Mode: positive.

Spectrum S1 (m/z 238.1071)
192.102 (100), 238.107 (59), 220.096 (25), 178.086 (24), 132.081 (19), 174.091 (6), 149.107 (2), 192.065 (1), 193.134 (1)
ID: Ion C12H16NO4+, likely [M+H]+ of C12H15NO4; structure open. Likely class: Carboxylic acids and derivatives. Elutes at 7.8 min.
Candidates for C12H15NO4 [M+H]+, with the chance of each: 2-(2-carboxyethylamino)-3-phenylpropanoic acid, O=C(O)CCNC(Cc1ccccc1)C(=O)O (in silico), p=0.22; something else, p=0.78
Peaks: m/z 132.081 C9H10N+ (C3H6O4 lost); m/z 174.091 C11H12NO+ (CH2O2 + H2O lost); m/z 178.086 C10H12NO2+ (C2H4O2 lost); m/z 192.102 C11H14NO2+ (CH2O2 lost); m/z 220.096 C12H14NO3+ (H2O lost); m/z 238.107 C12H16NO4+ (precursor)

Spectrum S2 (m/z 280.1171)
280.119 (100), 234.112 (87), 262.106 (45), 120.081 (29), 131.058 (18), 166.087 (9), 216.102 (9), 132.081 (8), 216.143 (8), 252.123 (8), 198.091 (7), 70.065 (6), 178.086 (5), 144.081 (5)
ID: Composition C14H18NO5+; not identified further. Likely class: Carboxylic acids and derivatives. Elutes at 7.8 min.
Peaks: m/z 70.065 C4H8N+; m/z 120.081 C8H10N+ (C6H8O5 lost); m/z 132.081 C9H10N+ (C5H8O5 lost); m/z 144.081 C10H10N+ (C4H8O5 lost); m/z 166.087 C9H12NO2+ (C5H6O3 lost); m/z 178.086 C10H12NO2+ (C4H6O3 lost); m/z 198.091 C13H12NO+ (CH6O4 lost); m/z 216.102 C13H14NO2+ (CH2O2 + H2O lost); m/z 234.112 C13H16NO3+ (CH2O2 lost); m/z 252.123 C13H18NO4+ (CO lost); m/z 262.106 C14H16NO4+ (H2O lost); m/z 280.119 C14H18NO5+ (precursor)

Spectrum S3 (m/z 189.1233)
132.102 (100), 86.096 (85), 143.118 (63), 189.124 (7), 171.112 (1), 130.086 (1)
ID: Composition C8H17N2O3+; not identified further. Likely class: Carboxylic acids and derivatives. Elutes at 7.8 min.
Peaks: m/z 86.096 C5H12N+ (C3H5NO3 lost); m/z 132.102 C6H14NO2+ (C2H3NO lost); m/z 143.118 C7H15N2O+ (CH2O2 lost); m/z 189.124 C8H17N2O3+ (precursor)

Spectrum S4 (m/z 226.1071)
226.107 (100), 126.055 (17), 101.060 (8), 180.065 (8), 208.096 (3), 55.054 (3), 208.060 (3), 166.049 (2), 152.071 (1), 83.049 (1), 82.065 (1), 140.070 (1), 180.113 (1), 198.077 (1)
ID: Tentative composition C11H16NO4+. Elutes at 7.8 min.
Candidates for C11H15NO4 [M+H]+, with the chance of each: 5-(3-hydroxy-2-methyl-4-oxo-1-pyridinyl)pentanoic acid, Cc1c(O)c(=O)ccn1CCCCC(=O)O, p=0.35; something else, p=0.65
Peaks: m/z 55.054 C4H7+ (C7H9NO4 lost); m/z 82.065 C5H8N+ (C6H8O4 lost); m/z 83.049 C5H7O+ (C6H9NO3 lost); m/z 101.060 C5H9O2+ (C6H7NO2 lost); m/z 126.055 C6H8NO2+ (C5H8O2 lost); m/z 140.070 C7H10NO2+ (C4H6O2 lost); m/z 152.071 C8H10NO2+ (C3H6O2 lost); m/z 166.049 C8H8NO3+ (C3H8O lost); m/z 180.065 C9H10NO3+ (C2H6O lost); m/z 208.096 C11H14NO3+ (H2O lost); m/z 226.107 C11H16NO4+ (precursor)

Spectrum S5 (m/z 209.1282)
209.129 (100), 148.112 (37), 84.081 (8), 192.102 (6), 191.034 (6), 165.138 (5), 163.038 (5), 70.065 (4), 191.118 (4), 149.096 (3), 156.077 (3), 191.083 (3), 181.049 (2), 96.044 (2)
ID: Composition C11H17N2O2+; not identified further. Elutes at 7.8 min.
Peaks: m/z 70.065 C4H8N+ (C7H9NO2 lost); m/z 84.081 C5H10N+ (C6H7NO2 lost); m/z 96.044 C5H6NO+ (C6H11NO lost); m/z 148.112 C10H14N+ (CH3NO2 lost); m/z 149.096 C10H13O+ (CH4N2O lost); m/z 165.138 C10H17N2+ (CO2 lost); m/z 191.118 C11H15N2O+ (H2O lost); m/z 192.102 C11H14NO2+ (NH3 lost); m/z 209.129 C11H17N2O2+ (precursor)

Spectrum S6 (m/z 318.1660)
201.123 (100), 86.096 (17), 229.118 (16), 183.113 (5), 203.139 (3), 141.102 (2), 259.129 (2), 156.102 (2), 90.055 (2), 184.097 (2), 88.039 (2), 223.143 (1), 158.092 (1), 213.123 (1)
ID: Ion C13H24N3O6+, likely [M+H]+ of C13H23N3O6; structure open. Elutes at 7.8 min.
Candidates for C13H23N3O6 [M+H]+, with the chance of each: Asp-Ile-Ala, CCC(C)C(NC(=O)C(N)CC(=O)O)C(=O)NC(C)C(=O)O, p=0.12; Asp-Leu-Ala, CC(C)CC(NC(=O)C(N)CC(=O)O)C(=O)NC(C)C(=O)O, p=0.11; something else, p=0.77
Peaks: m/z 86.096 C5H12N+; m/z 183.113 C9H15N2O2+ (C4H9NO4 lost); m/z 201.123 C9H17N2O3+ (C4H7NO3 lost); m/z 229.118 C10H17N2O4+ (C3H7NO2 lost)

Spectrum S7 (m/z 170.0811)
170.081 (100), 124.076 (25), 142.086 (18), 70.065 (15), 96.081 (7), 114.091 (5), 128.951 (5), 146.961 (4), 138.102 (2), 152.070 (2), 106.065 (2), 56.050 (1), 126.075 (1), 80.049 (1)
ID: Composition C8H12NO3+; not identified further. Elutes at 7.8 min.
Candidates for C8H11NO3 [M+H]+, with the chance of each: CC1OC(=O)C2CCCN2C1=O, p=0.13; something else, p=0.87
Peaks: m/z 56.050 C3H6N+ (C5H6O3 lost); m/z 70.065 C4H8N+ (C4H4O3 lost); m/z 96.081 C6H10N+ (C2H2O3 lost); m/z 106.065 C7H8N+ (CH2O2 + H2O lost); m/z 114.091 C6H12NO+ (C2O2 lost); m/z 124.076 C7H10NO+ (CH2O2 lost); m/z 142.086 C7H12NO2+ (CO lost); m/z 152.070 C8H10NO2+ (H2O lost); m/z 170.081 C8H12NO3+ (precursor)

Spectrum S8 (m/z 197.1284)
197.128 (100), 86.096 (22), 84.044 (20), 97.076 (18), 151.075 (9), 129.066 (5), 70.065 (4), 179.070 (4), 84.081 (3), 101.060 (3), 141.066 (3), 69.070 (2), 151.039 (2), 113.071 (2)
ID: Composition C10H17N2O2+; not identified further. Likely class: Carboxylic acids and derivatives. May be an in-source fragment. Elutes at 7.8 min.
Peaks: m/z 69.070 C5H9+ (C5H8N2O2 lost); m/z 70.065 C4H8N+ (C6H9NO2 lost); m/z 84.044 C4H6NO+ (C6H11NO lost); m/z 84.081 C5H10N+ (C5H7NO2 lost); m/z 86.096 C5H12N+ (C5H5NO2 lost); m/z 97.076 C5H9N2+ (C5H8O2 lost); m/z 101.060 C5H9O2+ (C5H8N2 lost); m/z 113.071 C5H9N2O+ (C5H8O lost); m/z 129.066 C5H9N2O2+ (C5H8 lost); m/z 141.066 C6H9N2O2+ (C4H8 lost); m/z 151.075 C9H11O2+ (CH6N2 lost); m/z 197.128 C10H17N2O2+ (precursor)

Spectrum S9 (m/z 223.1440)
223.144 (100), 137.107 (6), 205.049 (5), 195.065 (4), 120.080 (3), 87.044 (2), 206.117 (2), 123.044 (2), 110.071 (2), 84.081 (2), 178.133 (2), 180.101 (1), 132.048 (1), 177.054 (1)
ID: Composition C12H19N2O2+; not identified further. Elutes at 7.8 min.
Peaks: m/z 84.081 C5H10N+ (C7H9NO2 lost); m/z 87.044 C4H7O2+ (C8H12N2 lost); m/z 120.080 C8H10N+ (C4H9NO2 lost); m/z 123.044 C7H7O2+ (C5H12N2 lost); m/z 137.107 C8H13N2+ (C4H6O2 lost); m/z 180.101 C10H14NO2+ (C2H5N lost); m/z 206.117 C12H16NO2+ (NH3 lost); m/z 223.144 C12H19N2O2+ (precursor)

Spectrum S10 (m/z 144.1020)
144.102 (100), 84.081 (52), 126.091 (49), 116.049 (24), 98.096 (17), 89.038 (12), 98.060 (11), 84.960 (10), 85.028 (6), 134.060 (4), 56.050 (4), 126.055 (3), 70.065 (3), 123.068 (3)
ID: Composition C7H14NO2+; not identified further. May be an in-source fragment. Elutes at 7.9 min.
Peaks: m/z 56.050 C3H6N+ (C4H8O2 lost); m/z 70.065 C4H8N+ (C3H6O2 lost); m/z 84.081 C5H10N+ (C2H4O2 lost); m/z 85.028 C4H5O2+ (C3H9N lost); m/z 98.060 C5H8NO+ (C2H6O lost); m/z 98.096 C6H12N+ (CH2O2 lost); m/z 126.091 C7H12NO+ (H2O lost); m/z 144.102 C7H14NO2+ (precursor)

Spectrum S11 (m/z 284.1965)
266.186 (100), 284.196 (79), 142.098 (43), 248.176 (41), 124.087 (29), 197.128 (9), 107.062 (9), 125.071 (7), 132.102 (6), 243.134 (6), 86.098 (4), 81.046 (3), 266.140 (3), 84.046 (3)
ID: Ion C14H26N3O3+, likely [M+H]+ of C14H25N3O3; structure open. Elutes at 7.9 min.
Candidates for C14H25N3O3 [M+H]+, with the chance of each: CCCCCC(O)CC(=O)NC(CO)Cc1cnc[nH]1 (in silico), p=0.07; CCC(O)CCCCC(=O)NC(CO)Cc1cnc[nH]1 (in silico), p=0.03; O=C(CCCCCCCO)NC(CO)Cc1cnc[nH]1 (in silico), p=0.03; something else, p=0.87
Peaks: m/z 124.087 C6H10N3+ (C8H16O3 lost); m/z 125.071 C6H9N2O+ (C8H17NO2 lost); m/z 132.102 C6H14NO2+ (C8H12N2O lost); m/z 142.098 C6H12N3O+ (C8H14O2 lost); m/z 197.128 C10H17N2O2+ (C4H9NO lost); m/z 248.176 C14H22N3O+ (2 H2O lost); m/z 266.186 C14H24N3O2+ (H2O lost); m/z 284.196 C14H26N3O3+ (precursor)

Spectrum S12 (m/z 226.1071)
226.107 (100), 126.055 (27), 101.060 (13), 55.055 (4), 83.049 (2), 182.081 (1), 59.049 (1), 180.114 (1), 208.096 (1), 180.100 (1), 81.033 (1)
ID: Ion C11H16NO4+, likely [M+H]+ of C11H15NO4; structure open. Elutes at 7.9 min.
Candidates for C11H15NO4 [M+H]+, with the chance of each: 5-(3-hydroxy-2-methyl-4-oxo-1-pyridinyl)pentanoic acid, Cc1c(O)c(=O)ccn1CCCCC(=O)O, p=0.17; Cc1cc(O)cc(=O)n1CCCCC(=O)O (in silico), p=0.06; something else, p=0.77
Peaks: m/z 55.055 C4H7+ (C7H9NO4 lost); m/z 83.049 C5H7O+ (C6H9NO3 lost); m/z 101.060 C5H9O2+ (C6H7NO2 lost); m/z 126.055 C6H8NO2+ (C5H8O2 lost); m/z 226.107 C11H16NO4+ (precursor)

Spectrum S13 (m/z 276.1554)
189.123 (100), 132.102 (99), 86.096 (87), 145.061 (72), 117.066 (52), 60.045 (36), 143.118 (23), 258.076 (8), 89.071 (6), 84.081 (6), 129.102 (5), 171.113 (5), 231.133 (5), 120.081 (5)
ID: Ion C11H22N3O5+, likely [M+H]+ of C11H21N3O5; structure open. Likely class: Carboxylic acids and derivatives. Elutes at 8.0 min.
Candidates for C11H21N3O5 [M+H]+, with the chance of each: Ser-Gly-Leu, CC(C)CC(NC(=O)CNC(=O)C(N)CO)C(=O)O, p=0.45; Ser-Gly-Ile, CCC(C)C(NC(=O)CNC(=O)C(N)CO)C(=O)O, p=0.05; something else, p=0.50
Peaks: m/z 60.045 C2H6NO+; m/z 84.081 C5H10N+ (C6H12N2O5 lost); m/z 86.096 C5H12N+ (C6H10N2O5 lost); m/z 89.071 C3H9N2O+ (C8H13NO4 lost); m/z 117.066 C4H9N2O2+ (C7H13NO3 lost); m/z 120.081 C8H10N+ (C3H12N2O5 lost); m/z 129.102 C6H13N2O+ (C5H9NO4 lost); m/z 132.102 C6H14NO2+ (C5H8N2O3 lost); m/z 143.118 C7H15N2O+ (C4H7NO4 lost); m/z 145.061 C5H9N2O3+ (C6H13NO2 lost); m/z 171.113 C8H15N2O2+ (C3H7NO3 lost); m/z 189.123 C8H17N2O3+ (C3H5NO2 lost); m/z 231.133 C10H19N2O4+ (CH3NO lost)

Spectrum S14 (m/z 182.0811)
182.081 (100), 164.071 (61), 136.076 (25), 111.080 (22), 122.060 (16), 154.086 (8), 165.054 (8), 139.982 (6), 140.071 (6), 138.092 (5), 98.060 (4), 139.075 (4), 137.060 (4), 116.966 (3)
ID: Composition C9H12NO3+; not identified further. May be an in-source fragment. Elutes at 8.0 min.
Peaks: m/z 98.060 C5H8NO+ (C4H4O2 lost); m/z 111.080 C7H11O+ (C2HNO2 lost); m/z 122.060 C7H8NO+ (C2H4O2 lost); m/z 136.076 C8H10NO+ (CH2O2 lost); m/z 137.060 C8H9O2+ (CH3NO lost); m/z 138.092 C8H12NO+ (CO2 lost); m/z 139.075 C8H11O2+ (HNCO lost); m/z 140.071 C7H10NO2+ (C2H2O lost); m/z 154.086 C8H12NO2+ (CO lost); m/z 164.071 C9H10NO2+ (H2O lost); m/z 165.054 C9H9O3+ (NH3 lost); m/z 182.081 C9H12NO3+ (precursor)

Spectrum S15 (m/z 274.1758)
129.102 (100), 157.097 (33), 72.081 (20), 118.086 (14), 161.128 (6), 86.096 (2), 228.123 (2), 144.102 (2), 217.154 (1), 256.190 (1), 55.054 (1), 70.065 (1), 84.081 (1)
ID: Ion C12H24N3O4+, likely [M+H]+ of C12H23N3O4; structure open. Elutes at 8.0 min.
Candidates for C12H23N3O4 [M+H]+, with the chance of each: Gly-Val-Val, CC(C)C(NC(=O)C(NC(=O)CN)C(C)C)C(=O)O, p=0.45; Val-Gly-Val, CC(C)C(N)C(=O)NCC(=O)NC(C(=O)O)C(C)C, p=0.05; something else, p=0.50
Peaks: m/z 72.081 C4H10N+; m/z 118.086 C5H12NO2+ (C7H12N2O2 lost); m/z 129.102 C6H13N2O+ (C6H11NO3 lost); m/z 157.097 C7H13N2O2+ (C5H11NO2 lost); m/z 161.128 C7H17N2O2+ (C5H7NO2 lost)

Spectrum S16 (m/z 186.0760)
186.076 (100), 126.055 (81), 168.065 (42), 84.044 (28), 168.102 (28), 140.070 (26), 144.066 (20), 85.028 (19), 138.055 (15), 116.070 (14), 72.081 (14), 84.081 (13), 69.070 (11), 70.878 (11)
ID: Composition C8H12NO4+; not identified further. Elutes at 8.0 min.
Candidates for C8H13NO5 [M+H-H2O]+, with the chance of each: N2-Acetyl-aminoadipate, CC(=O)NC(CCCC(=O)O)C(=O)O, p=0.16; 2-(diacetylamino)-3-hydroxybutanoic acid, CC(=O)N(C(C)=O)C(C(=O)O)C(C)O, p=0.04; something else, p=0.80
Peaks: m/z 69.070 C5H9+ (C3H3NO4 lost); m/z 72.081 C4H10N+ (C4H2O4 lost); m/z 84.044 C4H6NO+ (C4H6O3 lost); m/z 84.081 C5H10N+ (C3H2O4 lost); m/z 85.028 C4H5O2+ (C4H7NO2 lost); m/z 116.070 C5H10NO2+ (C3H2O2 lost); m/z 126.055 C6H8NO2+ (C2H4O2 lost); m/z 138.055 C7H8NO2+ (CH4O2 lost); m/z 140.070 C7H10NO2+ (CH2O2 lost); m/z 144.066 C6H10NO3+ (C2H2O lost); m/z 168.065 C8H10NO3+ (H2O lost); m/z 186.076 C8H12NO4+ (precursor)

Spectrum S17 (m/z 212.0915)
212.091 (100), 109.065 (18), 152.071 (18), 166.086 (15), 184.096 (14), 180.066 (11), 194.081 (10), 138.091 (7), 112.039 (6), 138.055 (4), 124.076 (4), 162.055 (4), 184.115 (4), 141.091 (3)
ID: Composition C10H14NO4+; not identified further. Elutes at 8.0 min.
Peaks: m/z 109.065 C7H9O+ (C3H5NO3 lost); m/z 112.039 C5H6NO2+ (C5H8O2 lost); m/z 124.076 C7H10NO+ (C3H4O3 lost); m/z 138.055 C7H8NO2+ (C3H6O2 lost); m/z 138.091 C8H12NO+ (C2H2O3 lost); m/z 141.091 C8H13O2+ (C2HNO2 lost); m/z 152.071 C8H10NO2+ (C2H4O2 lost); m/z 162.055 C9H8NO2+ (CH6O2 lost); m/z 166.086 C9H12NO2+ (CH2O2 lost); m/z 180.066 C9H10NO3+ (CH4O lost); m/z 184.096 C9H14NO3+ (CO lost); m/z 194.081 C10H12NO3+ (H2O lost); m/z 212.091 C10H14NO4+ (precursor)

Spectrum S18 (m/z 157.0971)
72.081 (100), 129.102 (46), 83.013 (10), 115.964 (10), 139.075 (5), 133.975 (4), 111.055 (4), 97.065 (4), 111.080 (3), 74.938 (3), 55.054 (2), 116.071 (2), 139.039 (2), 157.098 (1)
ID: Composition C7H13N2O2+; not identified further. Elutes at 8.0 min.
Peaks: m/z 72.081 C4H10N+ (C3H3NO2 lost); m/z 83.013 C4H3O2+ (C3H10N2 lost); m/z 111.055 C5H7N2O+ (C2H6O lost); m/z 129.102 C6H13N2O+ (CO lost); m/z 157.098 C7H13N2O2+ (precursor)

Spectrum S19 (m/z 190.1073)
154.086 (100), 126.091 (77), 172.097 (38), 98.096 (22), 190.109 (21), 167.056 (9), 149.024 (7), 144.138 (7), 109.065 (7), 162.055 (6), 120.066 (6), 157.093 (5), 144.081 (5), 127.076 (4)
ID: Composition C8H16NO4+; not identified further. Likely class: Carboxylic acids and derivatives. Elutes at 8.1 min.
Peaks: m/z 98.096 C6H12N+ (C2H4O4 lost); m/z 109.065 C7H9O+ (CH7NO3 lost); m/z 120.066 C4H10NO3+ (C4H6O lost); m/z 126.091 C7H12NO+ (CH2O2 + H2O lost); m/z 127.076 C7H11O2+ (CH5NO2 lost); m/z 154.086 C8H12NO2+ (2 H2O lost); m/z 172.097 C8H14NO3+ (H2O lost); m/z 190.109 C8H16NO4+ (precursor)

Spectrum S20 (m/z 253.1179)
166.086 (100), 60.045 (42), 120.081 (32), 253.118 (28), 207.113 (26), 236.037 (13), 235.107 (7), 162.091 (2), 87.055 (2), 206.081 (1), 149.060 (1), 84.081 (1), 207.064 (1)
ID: Level 3: C12H16N2O4 | [M+H]+ | Ser-phe or isomer | NC(CO)C(=O)NC(Cc1ccccc1)C(=O)O. Elutes at 8.1 min.
Peaks: m/z 60.045 C2H6NO+ (C10H11NO3 lost); m/z 84.081 C5H10N+ (C7H7NO4 lost); m/z 87.055 C3H7N2O+ (C9H10O3 lost); m/z 120.081 C8H10N+ (C4H7NO4 lost); m/z 149.060 C9H9O2+ (C3H8N2O2 lost); m/z 162.091 C10H12NO+ (C2H5NO3 lost); m/z 166.086 C9H12NO2+ (C3H5NO2 lost); m/z 207.113 C11H15N2O2+ (CH2O2 lost); m/z 235.107 C12H15N2O3+ (H2O lost); m/z 253.118 C12H17N2O4+ (precursor)

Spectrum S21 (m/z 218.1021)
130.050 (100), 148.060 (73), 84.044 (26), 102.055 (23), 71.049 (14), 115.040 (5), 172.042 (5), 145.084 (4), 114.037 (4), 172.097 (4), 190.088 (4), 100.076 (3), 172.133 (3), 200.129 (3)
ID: Ion C9H16NO5+, likely [M+H]+ of C9H15NO5; structure open. Elutes at 8.1 min.
Candidates for C9H15NO5 [M+H]+, with the chance of each: 2-(butanoylamino)pentanedioic acid, CCCC(=O)NC(CCC(=O)O)C(=O)O, p=0.43; something else, p=0.57
Peaks: m/z 71.049 C4H7O+ (C5H9NO4 lost); m/z 84.044 C4H6NO+ (C5H10O4 lost); m/z 102.055 C4H8NO2+ (C5H8O3 lost); m/z 130.050 C5H8NO3+ (C4H8O2 lost); m/z 148.060 C5H10NO4+ (C4H6O lost)

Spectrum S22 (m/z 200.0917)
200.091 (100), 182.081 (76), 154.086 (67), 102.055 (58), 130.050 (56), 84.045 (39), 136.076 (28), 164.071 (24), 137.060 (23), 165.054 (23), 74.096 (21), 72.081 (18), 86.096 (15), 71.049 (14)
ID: Composition C9H14NO4+; not identified further. Elutes at 8.1 min.
Candidates, with the chance of each: C#CC(C)OC(=O)CCC(N)C(=O)O as [M+H]+ (in silico), p=0.05; CC#CCOC(=O)CCC(N)C(=O)O as [M+H]+ (in silico), p=0.04; 2-(butanoylamino)pentanedioic acid, CCCC(=O)NC(CCC(=O)O)C(=O)O as [M+H-H2O]+, p=0.03; something else, p=0.88
Peaks: m/z 71.049 C4H7O+ (C5H7NO3 lost); m/z 72.081 C4H10N+ (C5H4O4 lost); m/z 84.045 C4H6NO+ (C5H8O3 lost); m/z 86.096 C5H12N+ (C4H2O4 lost); m/z 102.055 C4H8NO2+ (C5H6O2 lost); m/z 130.050 C5H8NO3+ (C4H6O lost); m/z 136.076 C8H10NO+ (CH2O2 + H2O lost); m/z 137.060 C8H9O2+ (CH5NO2 lost); m/z 154.086 C8H12NO2+ (CH2O2 lost); m/z 164.071 C9H10NO2+ (2 H2O lost); m/z 165.054 C9H9O3+ (H2O + NH3 lost); m/z 182.081 C9H12NO3+ (H2O lost); m/z 200.091 C9H14NO4+ (precursor)

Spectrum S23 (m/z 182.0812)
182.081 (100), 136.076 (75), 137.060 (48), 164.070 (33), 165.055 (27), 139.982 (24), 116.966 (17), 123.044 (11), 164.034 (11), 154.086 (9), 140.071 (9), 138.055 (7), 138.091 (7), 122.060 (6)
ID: Composition C9H12NO3+; not identified further. Likely class: Carboxylic acids and derivatives. May be an in-source fragment. Elutes at 8.1 min.
Peaks: m/z 122.060 C7H8NO+ (C2H4O2 lost); m/z 123.044 C7H7O2+ (C2H5NO lost); m/z 136.076 C8H10NO+ (CH2O2 lost); m/z 137.060 C8H9O2+ (CH3NO lost); m/z 138.055 C7H8NO2+ (C2H4O lost); m/z 138.091 C8H12NO+ (CO2 lost); m/z 140.071 C7H10NO2+ (C2H2O lost); m/z 154.086 C8H12NO2+ (CO lost); m/z 164.070 C9H10NO2+ (H2O lost); m/z 165.055 C9H9O3+ (NH3 lost); m/z 182.081 C9H12NO3+ (precursor)

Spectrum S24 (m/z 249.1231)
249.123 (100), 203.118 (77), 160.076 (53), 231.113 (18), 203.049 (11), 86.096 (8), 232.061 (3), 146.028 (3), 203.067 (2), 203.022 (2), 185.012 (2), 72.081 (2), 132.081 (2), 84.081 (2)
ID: Composition C13H17N2O3+; not identified further. Elutes at 8.1 min.
Peaks: m/z 86.096 C5H12N+ (C8H5NO3 lost); m/z 160.076 C10H10NO+ (C3H7NO2 lost); m/z 203.118 C12H15N2O+ (CH2O2 lost); m/z 231.113 C13H15N2O2+ (H2O lost); m/z 249.123 C13H17N2O3+ (precursor)

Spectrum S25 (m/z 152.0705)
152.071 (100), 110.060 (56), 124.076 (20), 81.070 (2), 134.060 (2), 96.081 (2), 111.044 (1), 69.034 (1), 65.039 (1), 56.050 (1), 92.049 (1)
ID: Composition C8H10NO2+; not identified further. Elutes at 8.1 min.
Peaks: m/z 81.070 C6H9+ (C2HNO2 lost); m/z 110.060 C6H8NO+ (C2H2O lost); m/z 124.076 C7H10NO+ (CO lost); m/z 152.071 C8H10NO2+ (precursor)

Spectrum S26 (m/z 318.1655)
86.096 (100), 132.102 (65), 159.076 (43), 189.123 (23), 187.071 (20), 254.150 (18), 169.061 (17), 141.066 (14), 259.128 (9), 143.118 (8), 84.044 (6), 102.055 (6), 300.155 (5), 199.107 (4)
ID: Ion C13H24N3O6+, likely [M+H]+ of C13H23N3O6; structure open. Elutes at 8.2 min.
Candidates for C13H23N3O6 [M+H]+, with the chance of each: Glu-Gly-Leu, CC(C)CC(NC(=O)CNC(=O)C(N)CCC(=O)O)C(=O)O, p=0.16; Glu-Gly-Ile, CCC(C)C(NC(=O)CNC(=O)C(N)CCC(=O)O)C(=O)O, p=0.08; something else, p=0.76
Peaks: m/z 84.044 C4H6NO+; m/z 86.096 C5H12N+; m/z 102.055 C4H8NO2+; m/z 132.102 C6H14NO2+ (C7H10N2O4 lost); m/z 141.066 C6H9N2O2+ (C7H15NO4 lost); m/z 143.118 C7H15N2O+ (C6H9NO5 lost); m/z 159.076 C6H11N2O3+ (C7H13NO3 lost); m/z 169.061 C7H9N2O3+ (C6H15NO3 lost); m/z 187.071 C7H11N2O4+ (C6H13NO2 lost); m/z 189.123 C8H17N2O3+ (C5H7NO3 lost); m/z 254.150 C12H20N3O3+ (CH2O2 + H2O lost); m/z 259.128 C11H19N2O5+ (C2H5NO lost); m/z 300.155 C13H22N3O5+ (H2O lost)

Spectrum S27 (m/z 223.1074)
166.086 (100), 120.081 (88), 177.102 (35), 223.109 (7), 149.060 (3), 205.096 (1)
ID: [M+H]+ of C11H14N2O3: Glycyl-phenylalanine, NCC(=O)NC(Cc1ccccc1)C(=O)O, or an isomer much like it. Likely class: Carboxylic acids and derivatives. Elutes at 8.2 min.
Candidates for C11H14N2O3 [M+H]+, with the chance of each: Glycyl-phenylalanine, NCC(=O)NC(Cc1ccccc1)C(=O)O, p=0.93; something else, p=0.07
Peaks: m/z 120.081 C8H10N+ (C3H5NO3 lost); m/z 166.086 C9H12NO2+ (C2H3NO lost); m/z 177.102 C10H13N2O+ (CH2O2 lost); m/z 223.109 C11H15N2O3+ (precursor)

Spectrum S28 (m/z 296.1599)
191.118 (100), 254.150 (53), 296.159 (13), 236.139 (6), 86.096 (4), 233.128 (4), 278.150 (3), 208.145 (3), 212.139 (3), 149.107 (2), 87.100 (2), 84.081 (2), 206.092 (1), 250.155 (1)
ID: Tentative composition C14H22N3O4+. Elutes at 8.2 min.
Peaks: m/z 86.096 C5H12N+; m/z 191.118 C11H15N2O+ (C3H7NO3 lost); m/z 236.139 C12H18N3O2+ (C2H4O2 lost); m/z 254.150 C12H20N3O3+ (C2H2O lost); m/z 296.159 C14H22N3O4+ (precursor)

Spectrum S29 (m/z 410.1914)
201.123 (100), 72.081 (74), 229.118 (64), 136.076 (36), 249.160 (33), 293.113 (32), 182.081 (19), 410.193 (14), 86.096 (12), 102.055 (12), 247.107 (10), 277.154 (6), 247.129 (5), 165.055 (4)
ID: Ion C19H28N3O7+, likely [M+H]+ of C19H27N3O7; structure open. Elutes at 8.2 min.
Candidates for C19H27N3O7 [M+H]+, with the chance of each: Val-Glu-Tyr, CC(C)C(N)C(=O)NC(CCC(=O)O)C(=O)NC(Cc1ccc(O)cc1)C(=O)O, p=0.48; Glu-Val-Tyr, CC(C)C(NC(=O)C(N)CCC(=O)O)C(=O)NC(Cc1ccc(O)cc1)C(=O)O, p=0.08; something else, p=0.44
Peaks: m/z 72.081 C4H10N+; m/z 86.096 C5H12N+; m/z 102.055 C4H8NO2+; m/z 136.076 C8H10NO+; m/z 165.055 C9H9O3+; m/z 182.081 C9H12NO3+; m/z 201.123 C9H17N2O3+; m/z 229.118 C10H17N2O4+ (C9H11NO3 lost); m/z 247.107 C13H15N2O3+ (C6H13NO4 lost); m/z 247.129 C10H19N2O5+ (C9H9NO2 lost); m/z 249.160 C14H21N2O2+ (C5H7NO5 lost); m/z 277.154 C15H21N2O3+ (C4H7NO4 lost); m/z 293.113 C14H17N2O5+ (C5H11NO2 lost); m/z 410.193 C19H28N3O7+ (precursor)

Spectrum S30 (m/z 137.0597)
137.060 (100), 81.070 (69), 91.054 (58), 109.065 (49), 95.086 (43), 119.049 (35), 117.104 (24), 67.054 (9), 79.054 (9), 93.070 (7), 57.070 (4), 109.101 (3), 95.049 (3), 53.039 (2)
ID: Composition C8H9O2+; not identified further. Elutes at 8.2 min.
Candidates for C8H8O2 [M+H]+, with the chance of each: 3-ethylcyclohexa-3,5-diene-1,2-dione, CCC1=CC=CC(=O)C1=O, p=0.10; 4-ethylcyclohexa-3,5-diene-1,2-dione, CCC1=CC(=O)C(=O)C=C1, p=0.06; CC(O)=C1C=CC=CC1=O, p=0.04; 2-hydroxy-3-methylcyclohepta-2,4,6-trien-1-one, Cc1ccccc(=O)c1O, p=0.04; something else, p=0.76
Peaks: m/z 67.054 C5H7+ (C3H2O2 lost); m/z 79.054 C6H7+ (C2H2O2 lost); m/z 81.070 C6H9+ (C2O2 lost); m/z 91.054 C7H7+ (CH2O2 lost); m/z 93.070 C7H9+ (CO2 lost); m/z 109.065 C7H9O+ (CO lost); m/z 119.049 C8H7O+ (H2O lost); m/z 137.060 C8H9O2+ (precursor)

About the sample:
Source: Homo sapiens
Preparation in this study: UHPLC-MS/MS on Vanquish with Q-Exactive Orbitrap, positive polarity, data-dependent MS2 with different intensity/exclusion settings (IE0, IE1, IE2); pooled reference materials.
Extract: wet
Material: stool
Treatment: omnivore diet
Method: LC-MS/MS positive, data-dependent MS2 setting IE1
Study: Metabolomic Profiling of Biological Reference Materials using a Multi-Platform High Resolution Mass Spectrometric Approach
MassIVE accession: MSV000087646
